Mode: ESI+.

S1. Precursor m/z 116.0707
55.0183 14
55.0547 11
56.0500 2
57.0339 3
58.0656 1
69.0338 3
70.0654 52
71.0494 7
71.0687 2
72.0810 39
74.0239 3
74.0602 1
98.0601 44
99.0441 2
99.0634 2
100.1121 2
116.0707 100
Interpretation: Composition C5H10NO2+; not identified further. Estimated probability 1.00. Retention time: 0.3 min.
Peak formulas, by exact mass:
  m/z 116.0707 C5H10NO2+ (precursor)
  m/z 99.0441 C5H7O2+ (NH3 lost)
  m/z 98.0601 C5H8NO+ (H2O lost)
  m/z 74.0239 C2H4NO2+ (C3H6 lost)
  m/z 72.0810 C4H10N+ (CO2 lost)
  m/z 71.0494 C4H7O+ (CH3NO lost)
  m/z 70.0654 C4H8N+ (CH2O2 lost)
  m/z 69.0338 C4H5O+ (CH5NO lost)
  m/z 57.0339 C3H5O+ (C2H5NO lost)
  m/z 56.0500 C3H6N+ (C2H4O2 lost)
  m/z 55.0547 C4H7+ (CH3NO2 lost)
  m/z 55.0183 C3H3O+ (C2H7NO lost)

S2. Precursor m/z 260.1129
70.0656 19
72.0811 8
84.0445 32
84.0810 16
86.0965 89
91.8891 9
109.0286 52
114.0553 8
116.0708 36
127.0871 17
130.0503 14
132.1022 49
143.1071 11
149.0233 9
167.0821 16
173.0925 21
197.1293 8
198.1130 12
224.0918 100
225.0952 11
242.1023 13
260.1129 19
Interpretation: Composition C11H18NO6+; not identified further. Estimated probability 0.99. Retention time: 1.0 min.
Peak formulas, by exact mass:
  m/z 260.1129 C11H18NO6+ (precursor)
  m/z 242.1023 C11H16NO5+ (H2O lost)
  m/z 224.0918 C11H14NO4+ (2 H2O lost)
  m/z 198.1130 C10H16NO3+ (CH2O3 lost)
  m/z 149.0233 C8H5O3+
  m/z 143.1071 C8H15O2+
  m/z 132.1022 C6H14NO2+
  m/z 130.0503 C5H8NO3+
  m/z 116.0708 C5H10NO2+
  m/z 114.0553 C5H8NO2+
  m/z 109.0286 C6H5O2+
  m/z 86.0965 C5H12N+
  m/z 84.0810 C5H10N+
  m/z 84.0445 C4H6NO+
  m/z 72.0811 C4H10N+
  m/z 70.0656 C4H8N+

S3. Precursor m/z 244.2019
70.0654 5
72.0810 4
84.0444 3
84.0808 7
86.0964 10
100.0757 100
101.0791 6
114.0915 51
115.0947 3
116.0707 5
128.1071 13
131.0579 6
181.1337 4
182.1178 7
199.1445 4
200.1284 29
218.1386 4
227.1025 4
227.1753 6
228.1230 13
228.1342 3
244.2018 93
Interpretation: Composition C12H26N3O2+; not identified further. Estimated probability 1.00. Retention time: 0.4 min.
Peak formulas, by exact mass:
  m/z 244.2018 C12H26N3O2+ (precursor)
  m/z 227.1753 C12H23N2O2+ (NH3 lost)
  m/z 128.1071 C7H14NO+
  m/z 116.0707 C5H10NO2+
  m/z 114.0915 C6H12NO+
  m/z 100.0757 C5H10NO+
  m/z 86.0964 C5H12N+
  m/z 84.0808 C5H10N+
  m/z 72.0810 C4H10N+
  m/z 70.0654 C4H8N+

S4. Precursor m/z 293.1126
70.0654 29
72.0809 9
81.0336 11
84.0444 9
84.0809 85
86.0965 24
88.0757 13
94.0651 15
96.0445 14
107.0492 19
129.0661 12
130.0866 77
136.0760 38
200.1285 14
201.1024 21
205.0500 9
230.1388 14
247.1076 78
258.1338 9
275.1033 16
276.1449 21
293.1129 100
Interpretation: C14H17N2O5+; most likely C14H16N2O5 as [M+H]+. No structure assigned. Estimated probability 0.82. Retention time: 0.6 min.
Peak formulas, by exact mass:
  m/z 293.1129 C14H17N2O5+ (precursor)
  m/z 275.1033 C14H15N2O4+ (H2O lost)
  m/z 247.1076 C13H15N2O3+ (CH2O2 lost)
  m/z 205.0500 C11H9O4+ (C3H8N2O lost)
  m/z 201.1024 C12H13N2O+ (C2H4O4 lost)
  m/z 136.0760 C8H10NO+
  m/z 130.0866 C6H12NO2+
  m/z 129.0661 C5H9N2O2+
  m/z 107.0492 C7H7O+
  m/z 96.0445 C5H6NO+
  m/z 94.0651 C6H8N+
  m/z 88.0757 C4H10NO+
  m/z 86.0965 C5H12N+
  m/z 84.0809 C5H10N+
  m/z 84.0444 C4H6NO+
  m/z 81.0336 C5H5O+
  m/z 72.0809 C4H10N+
  m/z 70.0654 C4H8N+

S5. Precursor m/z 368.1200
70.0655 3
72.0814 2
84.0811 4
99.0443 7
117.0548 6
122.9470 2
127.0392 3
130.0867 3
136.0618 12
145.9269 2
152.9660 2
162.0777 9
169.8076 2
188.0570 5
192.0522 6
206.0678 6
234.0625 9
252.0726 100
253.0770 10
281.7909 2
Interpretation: C14H18N5O7+; most likely C14H17N5O7 as [M+H]+. No structure assigned. Likely class: Purine nucleosides. Estimated probability 0.99. Retention time: 0.8 min.
Peak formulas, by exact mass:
  m/z 252.0726 C9H10N5O4+
  m/z 234.0625 C9H8N5O3+
  m/z 206.0678 C8H8N5O2+
  m/z 192.0522 C7H6N5O2+
  m/z 188.0570 C8H6N5O+
  m/z 162.0777 C7H8N5+
  m/z 136.0618 C5H6N5+
  m/z 117.0548 C5H9O3+
  m/z 99.0443 C5H7O2+
Candidates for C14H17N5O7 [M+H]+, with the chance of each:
  O=C(O)CC(Nc1ncnc2c1ncn2C1CC(O)C(CO)O1)C(=O)O (in silico): 21%
  not listed: 79%

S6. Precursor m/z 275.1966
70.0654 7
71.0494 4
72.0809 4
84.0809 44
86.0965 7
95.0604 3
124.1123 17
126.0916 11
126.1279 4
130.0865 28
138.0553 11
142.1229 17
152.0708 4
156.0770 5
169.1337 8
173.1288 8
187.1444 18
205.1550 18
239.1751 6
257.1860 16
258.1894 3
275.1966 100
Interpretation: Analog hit: a known compound | CC(=O)NC(CCCCNC(C)CO)C(=O)O | [M+H]+ | delta +28.0313 | +C2H4. So [M+H]+ of C13H26N2O4. The link is tentative. Retention time: 0.5 min.
Peak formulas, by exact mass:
  m/z 275.1966 C13H27N2O4+ (precursor)
  m/z 257.1860 C13H25N2O3+ (H2O lost)
  m/z 239.1751 C13H23N2O2+ (2 H2O lost)
  m/z 205.1550 C9H21N2O3+ (C4H6O lost)
  m/z 187.1444 C9H19N2O2+ (C4H8O2 lost)
  m/z 169.1337 C9H17N2O+
  m/z 142.1229 C8H16NO+
  m/z 130.0865 C6H12NO2+
  m/z 126.1279 C8H16N+
  m/z 126.0916 C7H12NO+
  m/z 124.1123 C8H14N+
  m/z 86.0965 C5H12N+
  m/z 84.0809 C5H10N+

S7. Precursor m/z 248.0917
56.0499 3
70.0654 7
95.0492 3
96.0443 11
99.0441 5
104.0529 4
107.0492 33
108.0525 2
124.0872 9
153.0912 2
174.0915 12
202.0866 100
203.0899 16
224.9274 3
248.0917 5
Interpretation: Best ion formula, uncertain: C13H14NO4+. Estimated probability 0.78. Retention time: 2.2 min.
Peak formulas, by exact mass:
  m/z 248.0917 C13H14NO4+ (precursor)
  m/z 202.0866 C12H12NO2+ (CH2O2 lost)
  m/z 174.0915 C11H12NO+ (C2H2O3 lost)
  m/z 107.0492 C7H7O+
  m/z 99.0441 C5H7O2+
  m/z 96.0443 C5H6NO+
  m/z 70.0654 C4H8N+

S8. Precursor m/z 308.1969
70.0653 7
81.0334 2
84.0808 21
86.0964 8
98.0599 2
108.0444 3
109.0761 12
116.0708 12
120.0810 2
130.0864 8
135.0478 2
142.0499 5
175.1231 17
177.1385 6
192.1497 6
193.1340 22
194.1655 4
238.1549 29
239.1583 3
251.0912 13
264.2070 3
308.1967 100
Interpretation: Best ion formula, uncertain: C16H26N3O3+. This ion alone may not settle the call. Estimated probability 0.67. Retention time: 2.3 min.
Peak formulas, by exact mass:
  m/z 308.1967 C16H26N3O3+ (precursor)
  m/z 264.2070 C15H26N3O+ (CO2 lost)
  m/z 238.1549 C12H20N3O2+ (C4H6O lost)
  m/z 194.1655 C11H20N3+
  m/z 193.1340 C11H17N2O+
  m/z 192.1497 C11H18N3+
  m/z 177.1385 C11H17N2+
  m/z 175.1231 C11H15N2+
  m/z 142.0499 C6H8NO3+
  m/z 130.0864 C6H12NO2+
  m/z 120.0810 C8H10N+
  m/z 116.0708 C5H10NO2+
  m/z 109.0761 C6H9N2+
  m/z 108.0444 C6H6NO+
  m/z 98.0599 C5H8NO+
  m/z 86.0964 C5H12N+
  m/z 84.0808 C5H10N+
  m/z 81.0334 C5H5O+
  m/z 70.0653 C4H8N+

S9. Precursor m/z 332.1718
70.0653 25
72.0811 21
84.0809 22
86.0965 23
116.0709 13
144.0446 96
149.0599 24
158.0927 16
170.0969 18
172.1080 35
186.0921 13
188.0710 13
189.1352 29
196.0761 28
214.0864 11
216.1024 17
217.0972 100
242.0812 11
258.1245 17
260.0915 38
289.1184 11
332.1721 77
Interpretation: C16H22N5O3+; most likely C16H21N5O3 as [M+H]+. No structure assigned. Estimated probability 0.81. Retention time: 2.3 min.
Peak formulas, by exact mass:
  m/z 332.1721 C16H22N5O3+ (precursor)
  m/z 289.1184 C13H15N5O3+•
  m/z 260.0915 C12H12N4O3+•
  m/z 258.1245 C14H16N3O2+ (C2H6N2O lost)
  m/z 242.0812 C14H12NO3+ (C2H10N4 lost)
  m/z 217.0972 C12H13N2O2+
  m/z 216.1024 C13H14NO2+
  m/z 214.0864 C13H12NO2+
  m/z 196.0761 C13H10NO+
  m/z 189.1352 C7H17N4O2+
  m/z 188.0710 C11H10NO2+
  m/z 186.0921 C12H12NO+
  m/z 172.1080 C7H14N3O2+
  m/z 170.0969 C12H12N+
  m/z 158.0927 C6H12N3O2+
  m/z 149.0599 C9H9O2+
  m/z 144.0446 C9H6NO+
  m/z 116.0709 C5H10NO2+
  m/z 86.0965 C5H12N+
  m/z 84.0809 C5H10N+
  m/z 72.0811 C4H10N+
  m/z 70.0653 C4H8N+
Candidates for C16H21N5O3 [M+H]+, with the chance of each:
  CN(CCCC(NC(=O)c1c[nH]c2ccccc12)C(=O)O)C(=N)N (in silico): 11%
  N=C(N)NCCCCC(NC(=O)c1c[nH]c2ccccc12)C(=O)O (in silico): 3%
  not listed: 86%

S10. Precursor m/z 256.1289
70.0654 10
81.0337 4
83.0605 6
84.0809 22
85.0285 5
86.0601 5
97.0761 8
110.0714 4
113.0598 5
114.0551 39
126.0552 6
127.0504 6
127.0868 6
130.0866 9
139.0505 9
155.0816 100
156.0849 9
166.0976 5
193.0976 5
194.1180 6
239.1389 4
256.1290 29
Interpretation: C11H18N3O4+; most likely C11H17N3O4 as [M+H]+. No structure assigned. Estimated probability 0.78. Retention time: 0.3 min.
Peak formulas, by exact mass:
  m/z 256.1290 C11H18N3O4+ (precursor)
  m/z 193.0976 C10H13N2O2+ (CH5NO2 lost)
  m/z 166.0976 C8H12N3O+ (C3H6O3 lost)
  m/z 155.0816 C7H11N2O2+
  m/z 139.0505 C6H7N2O2+
  m/z 130.0866 C6H12NO2+
  m/z 127.0868 C6H11N2O+
  m/z 127.0504 C5H7N2O2+
  m/z 126.0552 C6H8NO2+
  m/z 114.0551 C5H8NO2+
  m/z 113.0598 C6H9O2+
  m/z 97.0761 C5H9N2+
  m/z 86.0601 C4H8NO+
  m/z 85.0285 C4H5O2+
  m/z 84.0809 C5H10N+
  m/z 83.0605 C4H7N2+
  m/z 81.0337 C5H5O+
  m/z 70.0654 C4H8N+

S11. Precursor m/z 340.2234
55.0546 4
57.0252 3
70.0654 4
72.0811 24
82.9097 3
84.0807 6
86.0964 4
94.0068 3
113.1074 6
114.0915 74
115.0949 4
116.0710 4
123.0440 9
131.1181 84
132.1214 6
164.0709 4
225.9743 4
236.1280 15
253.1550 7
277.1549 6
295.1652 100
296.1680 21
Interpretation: C17H30N3O4+; most likely C17H26N2O4 as [M+NH4]+. No structure assigned. Estimated probability 0.94. Retention time: 2.0 min.
Peak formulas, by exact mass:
  m/z 295.1652 C15H23N2O4+ (C2H7N lost)
  m/z 277.1549 C15H21N2O3+ (C2H9NO lost)
  m/z 253.1550 C13H21N2O3+ (C4H9NO lost)
  m/z 236.1280 C13H18NO3+
  m/z 164.0709 C9H10NO2+
  m/z 131.1181 C6H15N2O+
  m/z 123.0440 C7H7O2+
  m/z 116.0710 C5H10NO2+
  m/z 114.0915 C6H12NO+
  m/z 113.1074 C6H13N2+
  m/z 86.0964 C5H12N+
  m/z 84.0807 C5H10N+
  m/z 72.0811 C4H10N+

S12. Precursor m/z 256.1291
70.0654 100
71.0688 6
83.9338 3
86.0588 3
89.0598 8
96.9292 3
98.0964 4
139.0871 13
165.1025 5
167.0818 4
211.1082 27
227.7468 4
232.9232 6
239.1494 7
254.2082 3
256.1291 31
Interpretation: Composition C11H18N3O4+; not identified further. Estimated probability 0.90. Retention time: 1.7 min.
Peak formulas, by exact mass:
  m/z 256.1291 C11H18N3O4+ (precursor)
  m/z 211.1082 C10H15N2O3+ (CH3NO lost)
  m/z 165.1025 C9H13N2O+ (C2H5NO3 lost)
  m/z 139.0871 C7H11N2O+
  m/z 89.0598 C4H9O2+
  m/z 70.0654 C4H8N+

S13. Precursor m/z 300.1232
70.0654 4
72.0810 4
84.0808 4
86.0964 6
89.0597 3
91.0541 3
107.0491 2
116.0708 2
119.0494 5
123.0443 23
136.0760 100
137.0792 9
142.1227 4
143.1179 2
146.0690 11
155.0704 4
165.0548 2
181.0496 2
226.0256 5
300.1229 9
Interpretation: Composition C17H18NO4+; not identified further. Estimated probability 0.97. Retention time: 2.3 min.
Peak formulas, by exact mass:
  m/z 300.1229 C17H18NO4+ (precursor)
  m/z 155.0704 C8H11O3+
  m/z 136.0760 C8H10NO+
  m/z 123.0443 C7H7O2+
  m/z 119.0494 C8H7O+
  m/z 86.0964 C5H12N+
  m/z 84.0808 C5H10N+
  m/z 70.0654 C4H8N+

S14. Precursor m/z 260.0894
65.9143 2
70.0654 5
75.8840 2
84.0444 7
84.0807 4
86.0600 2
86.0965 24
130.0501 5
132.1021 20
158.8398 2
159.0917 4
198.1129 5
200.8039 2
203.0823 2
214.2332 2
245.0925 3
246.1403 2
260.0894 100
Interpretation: Composition C12H15NNaO4+; not identified further. This ion alone may not settle the call. Estimated probability 0.91. Retention time: 1.2 min.
Peak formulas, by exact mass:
  m/z 260.0894 C12H15NNaO4+ (precursor)
  m/z 130.0501 C5H8NO3+
  m/z 86.0965 C5H12N+
  m/z 86.0600 C4H8NO+
  m/z 84.0807 C5H10N+
  m/z 84.0444 C4H6NO+
  m/z 70.0654 C4H8N+

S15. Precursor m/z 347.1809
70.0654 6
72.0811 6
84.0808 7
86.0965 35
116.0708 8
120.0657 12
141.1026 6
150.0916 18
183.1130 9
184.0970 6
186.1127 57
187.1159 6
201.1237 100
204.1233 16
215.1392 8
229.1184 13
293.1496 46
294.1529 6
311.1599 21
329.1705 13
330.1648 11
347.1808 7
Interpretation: C15H27N2O7+; most likely C15H26N2O7 as [M+H]+. No structure assigned. Estimated probability 0.70. Retention time: 0.6 min.
Peak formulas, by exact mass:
  m/z 347.1808 C15H27N2O7+ (precursor)
  m/z 329.1705 C15H25N2O6+ (H2O lost)
  m/z 311.1599 C15H23N2O5+ (2 H2O lost)
  m/z 293.1496 C15H21N2O4+ (3 H2O lost)
  m/z 229.1184 C10H17N2O4+
  m/z 215.1392 C10H19N2O3+
  m/z 204.1233 C9H18NO4+
  m/z 201.1237 C9H17N2O3+
  m/z 186.1127 C9H16NO3+
  m/z 184.0970 C9H14NO3+
  m/z 183.1130 C9H15N2O2+
  m/z 150.0916 C9H12NO+
  m/z 141.1026 C7H13N2O+
  m/z 120.0657 C4H10NO3+
  m/z 116.0708 C5H10NO2+
  m/z 86.0965 C5H12N+
  m/z 84.0808 C5H10N+
  m/z 72.0811 C4H10N+
  m/z 70.0654 C4H8N+

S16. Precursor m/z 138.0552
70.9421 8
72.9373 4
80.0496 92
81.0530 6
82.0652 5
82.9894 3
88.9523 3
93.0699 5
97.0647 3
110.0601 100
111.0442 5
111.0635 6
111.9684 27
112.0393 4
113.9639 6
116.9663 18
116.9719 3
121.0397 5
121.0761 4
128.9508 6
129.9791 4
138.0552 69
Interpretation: Composition C7H8NO2+; not identified further. Estimated probability 0.96. Retention time: 0.7 min.
Peak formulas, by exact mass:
  m/z 138.0552 C7H8NO2+ (precursor)
  m/z 111.0442 C6H7O2+ (HCN lost)
  m/z 110.0601 C6H8NO+ (CO lost)
  m/z 82.0652 C5H8N+ (C2O2 lost)
  m/z 80.0496 C5H6N+ (C2H2O2 lost)

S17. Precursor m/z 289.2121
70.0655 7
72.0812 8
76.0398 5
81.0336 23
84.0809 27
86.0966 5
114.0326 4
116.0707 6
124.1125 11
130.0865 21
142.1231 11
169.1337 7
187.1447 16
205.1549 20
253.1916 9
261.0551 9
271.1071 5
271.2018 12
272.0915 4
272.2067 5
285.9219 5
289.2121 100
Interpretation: C14H29N2O4+; most likely C14H28N2O4 as [M+H]+. No structure assigned. Estimated probability 0.92. Retention time: 1.1 min.
Peak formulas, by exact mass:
  m/z 289.2121 C14H29N2O4+ (precursor)
  m/z 271.2018 C14H27N2O3+ (H2O lost)
  m/z 253.1916 C14H25N2O2+ (2 H2O lost)
  m/z 205.1549 C9H21N2O3+ (C5H8O lost)
  m/z 187.1447 C9H19N2O2+
  m/z 169.1337 C9H17N2O+
  m/z 142.1231 C8H16NO+
  m/z 130.0865 C6H12NO2+
  m/z 124.1125 C8H14N+
  m/z 116.0707 C5H10NO2+
  m/z 86.0966 C5H12N+
  m/z 84.0809 C5H10N+
  m/z 81.0336 C5H5O+
  m/z 76.0398 C2H6NO2+
  m/z 72.0812 C4H10N+
  m/z 70.0655 C4H8N+

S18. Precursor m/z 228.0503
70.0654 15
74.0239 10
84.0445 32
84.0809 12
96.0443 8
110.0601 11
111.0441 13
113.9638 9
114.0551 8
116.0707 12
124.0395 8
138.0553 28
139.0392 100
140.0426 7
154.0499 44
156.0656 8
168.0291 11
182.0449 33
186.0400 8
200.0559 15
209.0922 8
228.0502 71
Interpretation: C9H10NO6+; most likely C9H9NO6 as [M+H]+. No structure assigned. Estimated probability 0.74. Retention time: 0.6 min.
Peak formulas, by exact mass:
  m/z 228.0502 C9H10NO6+ (precursor)
  m/z 200.0559 C8H10NO5+ (CO lost)
  m/z 186.0400 C7H8NO5+ (C2H2O lost)
  m/z 182.0449 C8H8NO4+ (CH2O2 lost)
  m/z 168.0291 C7H6NO4+ (C2H4O2 lost)
  m/z 156.0656 C7H10NO3+ (C2O3 lost)
  m/z 154.0499 C7H8NO3+ (C2H2O3 lost)
  m/z 139.0392 C7H7O3+ (C2H3NO3 lost)
  m/z 138.0553 C7H8NO2+ (C2H2O4 lost)
  m/z 124.0395 C6H6NO2+
  m/z 114.0551 C5H8NO2+
  m/z 111.0441 C6H7O2+
  m/z 110.0601 C6H8NO+
  m/z 96.0443 C5H6NO+
  m/z 84.0445 C4H6NO+
  m/z 74.0239 C2H4NO2+

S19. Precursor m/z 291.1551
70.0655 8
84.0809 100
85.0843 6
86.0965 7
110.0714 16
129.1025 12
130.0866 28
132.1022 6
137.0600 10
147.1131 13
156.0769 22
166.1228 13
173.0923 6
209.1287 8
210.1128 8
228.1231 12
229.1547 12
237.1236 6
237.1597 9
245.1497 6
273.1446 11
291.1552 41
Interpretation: C12H23N2O6+; most likely C12H22N2O6 as [M+H]+. No structure assigned. Likely class: Carboxylic acids and derivatives. Estimated probability 0.98. Retention time: 0.3 min.
Peak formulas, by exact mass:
  m/z 291.1552 C12H23N2O6+ (precursor)
  m/z 273.1446 C12H21N2O5+ (H2O lost)
  m/z 245.1497 C11H21N2O4+ (CH2O2 lost)
  m/z 237.1236 C12H17N2O3+ (3 H2O lost)
  m/z 229.1547 C11H21N2O3+ (CH2O3 lost)
  m/z 228.1231 C11H18NO4+ (CH5NO2 lost)
  m/z 210.1128 C11H16NO3+ (CH7NO3 lost)
  m/z 209.1287 C11H17N2O2+ (CH6O4 lost)
  m/z 173.0923 C7H13N2O3+
  m/z 166.1228 C10H16NO+
  m/z 147.1131 C6H15N2O2+
  m/z 137.0600 C8H9O2+
  m/z 132.1022 C6H14NO2+
  m/z 130.0866 C6H12NO2+
  m/z 129.1025 C6H13N2O+
  m/z 86.0965 C5H12N+
  m/z 84.0809 C5H10N+
  m/z 70.0655 C4H8N+
Candidates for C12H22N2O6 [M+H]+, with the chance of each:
  CC(O)(CC(=O)O)CC(=O)NC(CCCCN)C(=O)O: 17%
  CC(O)(CC(=O)O)CC(=O)NCCCCC(N)C(=O)O (in silico): 6%
  not listed: 77%

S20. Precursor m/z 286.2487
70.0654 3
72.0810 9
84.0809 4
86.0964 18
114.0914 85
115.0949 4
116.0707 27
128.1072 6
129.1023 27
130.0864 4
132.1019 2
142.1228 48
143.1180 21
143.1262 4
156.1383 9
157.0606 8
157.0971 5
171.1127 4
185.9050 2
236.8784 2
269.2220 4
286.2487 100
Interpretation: Composition C15H32N3O2+; not identified further. Estimated probability 0.96. Retention time: 2.1 min.
Peak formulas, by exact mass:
  m/z 286.2487 C15H32N3O2+ (precursor)
  m/z 269.2220 C15H29N2O2+ (NH3 lost)
  m/z 171.1127 C8H15N2O2+
  m/z 157.0971 C7H13N2O2+
  m/z 156.1383 C9H18NO+
  m/z 143.1180 C7H15N2O+
  m/z 142.1228 C8H16NO+
  m/z 130.0864 C6H12NO2+
  m/z 129.1023 C6H13N2O+
  m/z 128.1072 C7H14NO+
  m/z 116.0707 C5H10NO2+
  m/z 114.0914 C6H12NO+
  m/z 86.0964 C5H12N+
  m/z 84.0809 C5H10N+
  m/z 72.0810 C4H10N+

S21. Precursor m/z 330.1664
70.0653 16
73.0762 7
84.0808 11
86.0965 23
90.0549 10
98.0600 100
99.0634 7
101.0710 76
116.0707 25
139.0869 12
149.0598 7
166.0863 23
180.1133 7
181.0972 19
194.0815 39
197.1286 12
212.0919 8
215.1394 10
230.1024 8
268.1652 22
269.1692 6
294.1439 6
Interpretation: Best ion formula, uncertain: C14H24N3O6+. Estimated probability 0.56. Retention time: 0.6 min.
Peak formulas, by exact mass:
  m/z 294.1439 C14H20N3O4+ (2 H2O lost)
  m/z 268.1652 C13H22N3O3+ (CH2O3 lost)
  m/z 230.1024 C10H16NO5+
  m/z 215.1394 C10H19N2O3+
  m/z 212.0919 C10H14NO4+
  m/z 197.1286 C10H17N2O2+
  m/z 194.0815 C10H12NO3+
  m/z 181.0972 C9H13N2O2+
  m/z 180.1133 C9H14N3O+
  m/z 166.0863 C9H12NO2+
  m/z 149.0598 C9H9O2+
  m/z 139.0869 C7H11N2O+
  m/z 116.0707 C5H10NO2+
  m/z 101.0710 C4H9N2O+
  m/z 98.0600 C5H8NO+
  m/z 90.0549 C3H8NO2+
  m/z 86.0965 C5H12N+
  m/z 84.0808 C5H10N+
  m/z 73.0762 C3H9N2+
  m/z 70.0653 C4H8N+

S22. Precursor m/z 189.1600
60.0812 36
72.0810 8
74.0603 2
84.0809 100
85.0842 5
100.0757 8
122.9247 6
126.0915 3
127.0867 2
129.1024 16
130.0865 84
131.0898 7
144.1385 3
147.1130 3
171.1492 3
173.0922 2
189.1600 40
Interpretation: Level 2: Nepsilon,nepsilon,nepsilon-trimethyllysine | C9H20N2O2 | [M+H]+ | C[N+](C)(C)CCCCC(N)C(=O)[O-] Regioisomers cannot be ruled out by MS2. Retention time: 0.2 min.
Peak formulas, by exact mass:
  m/z 189.1600 C9H21N2O2+ (precursor)
  m/z 144.1385 C8H18NO+ (CH3NO lost)
  m/z 130.0865 C6H12NO2+ (C3H9N lost)
  m/z 84.0809 C5H10N+
  m/z 60.0812 C3H10N+ protonated trimethylamine

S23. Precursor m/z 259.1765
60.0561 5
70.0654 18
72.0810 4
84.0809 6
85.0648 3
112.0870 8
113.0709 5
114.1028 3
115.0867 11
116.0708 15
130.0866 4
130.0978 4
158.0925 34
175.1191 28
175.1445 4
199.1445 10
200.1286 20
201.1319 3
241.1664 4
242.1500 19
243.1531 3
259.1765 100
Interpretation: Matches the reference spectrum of Arg-C5:0. Formula C11H22N4O3, ion [M+H]+, structure CCCCC(=O)NC(CCCNC(=N)N)C(=O)O. Retention time: 0.8 min.
Peak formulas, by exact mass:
  m/z 259.1765 C11H23N4O3+ (precursor)
  m/z 242.1500 C11H20N3O3+ (NH3 lost)
  m/z 241.1664 C11H21N4O2+ (H2O lost)
  m/z 200.1286 C10H18NO3+ (*CCCC(NC(=O)CCCC)C(=O)O)
  m/z 199.1445 C10H19N2O2+ (CH4N2O lost)
  m/z 175.1191 C6H15N4O2+ (*NC(CCCNC(=N)N)C(=O)O)
  m/z 158.0925 C6H12N3O2+ (*C(CCCNC(=N)N)C(=O)O)
  m/z 130.0978 C5H12N3O+
  m/z 116.0708 C5H10NO2+
  m/z 115.0867 C5H11N2O+
  m/z 114.1028 C5H12N3+
  m/z 113.0709 C5H9N2O+
  m/z 112.0870 C5H10N3+
  m/z 85.0648 C5H9O+ (*C(=O)CCCC)
  m/z 72.0810 C4H10N+
  m/z 70.0654 C4H8N+

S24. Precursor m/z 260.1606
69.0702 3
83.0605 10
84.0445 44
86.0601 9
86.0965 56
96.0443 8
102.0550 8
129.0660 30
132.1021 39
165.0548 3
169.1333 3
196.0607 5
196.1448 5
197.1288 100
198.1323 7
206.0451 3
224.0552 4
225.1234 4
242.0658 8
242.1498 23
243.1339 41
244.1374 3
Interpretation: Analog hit: gamma-Glutamylleucine | CC(C)CC(NC(=O)CCC(N)C(=O)O)C(=O)O | [M+H]+ | delta -0.9840 | +HN -O. That gives C11H21N3O4 ([M+H]+). Treat the relationship as a lead only. Retention time: 0.6 min.
Peak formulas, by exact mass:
  m/z 243.1339 C11H19N2O4+ (NH3 lost)
  m/z 242.1498 C11H20N3O3+ (H2O lost)
  m/z 197.1288 C10H17N2O2+ (CH5NO2 lost)
  m/z 169.1333 C9H17N2O+ (C2H5NO3 lost)
  m/z 132.1021 C6H14NO2+
  m/z 129.0660 C5H9N2O2+
  m/z 102.0550 C4H8NO2+
  m/z 86.0965 C5H12N+
  m/z 86.0601 C4H8NO+
  m/z 84.0445 C4H6NO+
  m/z 83.0605 C4H7N2+

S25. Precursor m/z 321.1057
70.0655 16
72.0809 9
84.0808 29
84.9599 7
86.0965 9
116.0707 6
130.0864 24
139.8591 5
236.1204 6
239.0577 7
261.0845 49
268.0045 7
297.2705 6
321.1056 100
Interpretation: Composition C13H18N2NaO6+; not identified further. This ion alone may not settle the call. Estimated probability 0.91. Retention time: 0.9 min.
Peak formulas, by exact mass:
  m/z 321.1056 C13H18N2NaO6+ (precursor)
  m/z 261.0845 C11H14N2NaO4+ (C2H4O2 lost)
  m/z 130.0864 C6H12NO2+
  m/z 116.0707 C5H10NO2+
  m/z 86.0965 C5H12N+
  m/z 84.0808 C5H10N+
  m/z 72.0809 C4H10N+
  m/z 70.0655 C4H8N+
